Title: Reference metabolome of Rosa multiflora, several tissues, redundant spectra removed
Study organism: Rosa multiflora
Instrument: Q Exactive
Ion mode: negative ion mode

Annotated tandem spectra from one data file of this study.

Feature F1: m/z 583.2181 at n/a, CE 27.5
#1 165.056; 1000 = C9H9O3-
#2 150.032; 906 = C8H6O3-•
#3 195.066; 690 = C10H11O4-
#4 149.024; 175 = C8H5O3-
#5 161.024; 152 = C9H5O3-
#6 387.145; 152 = C21H23O7-
#7 61.988; 143
#8 122.038; 139 = C7H6O2-•
#9 151.040; 82 = C8H7O3-
#10 357.135; 79 = C20H21O6-
#11 133.030; 75 = C8H5O2-
#12 123.009; 67
#13 136.016; 66
#14 181.050; 65 = C9H9O4-
#15 168.006; 64
#16 180.043; 64
#17 151.004; 51
#18 166.028; 49
#19 121.030; 46 = C7H5O2-
#20 164.048; 38
#21 125.024; 37
#22 93.035; 36
#23 135.045; 36
#24 475.088; 33
#25 59.014; 29
#26 95.014; 28
#27 124.017; 27
#28 535.199; 23
Composition C31H35O11-; not identified further. Likely class: Furanoid lignans. (p = 0.99)

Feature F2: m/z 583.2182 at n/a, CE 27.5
#1 150.032; 1000 = C8H6O3-•
#2 165.056; 977 = C9H9O3-
#3 195.066; 519 = C10H11O4-
#4 535.197; 496 = C30H31O9- (loss of CH4O2)
#5 149.024; 336 = C8H5O3-
#6 387.144; 267 = C21H23O7-
#7 122.037; 188 = C7H6O2-•
#8 151.040; 143 = C8H7O3-
#9 121.030; 136 = C7H5O2-
#10 136.017; 135 = C7H4O3-•
#11 357.135; 115 = C20H21O6-
#12 181.051; 111 = C9H9O4-
#13 166.027; 92
#14 135.045; 83 = C8H7O2-
#15 164.048; 67
#16 180.043; 67
#17 93.035; 64 = C6H5O-
#18 61.988; 60
#19 505.188; 60 = C29H29O8- (loss of C2H6O3)
#20 190.063; 59
#21 163.040; 53 = C9H7O3-
#22 169.014; 50 = C7H5O5-
#23 175.040; 50 = C10H7O3-
#24 329.103; 43 = C18H17O6-
#25 167.035; 42 = C8H7O4-
#26 189.056; 41 = C11H9O3-
#27 536.203; 40
#28 125.025; 35
Composition C31H35O11-; not identified further. (p = 0.99)

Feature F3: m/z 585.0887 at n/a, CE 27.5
#1 300.999; 1000
#2 585.087; 627 = C27H21O15- precursor
#3 275.020; 460 = C13H7O7-
#4 257.009; 149
#5 229.014; 147
#6 61.988; 134
#7 169.014; 92 = C7H5O5-
#8 161.024; 90 = C9H5O3-
#9 201.019; 69
#10 203.035; 69 = C11H7O4-
#11 125.024; 63 = C6H5O3-
#12 123.009; 62
#13 301.033; 58
#14 433.073; 51
#15 96.960; 50
#16 302.002; 50
#17 185.025; 48
#18 300.028; 44
#19 135.045; 42 = C8H7O2-
#20 145.030; 41 = C9H5O2-
#21 231.030; 41 = C12H7O5-
#22 283.997; 41
#23 121.030; 40 = C7H5O2-
#24 175.039; 39
#25 258.016; 39
#26 173.024; 35
#27 299.991; 34
#28 59.014; 33
Composition C27H21O15-; not identified further. Likely class: Tannins. (p = 1.00)
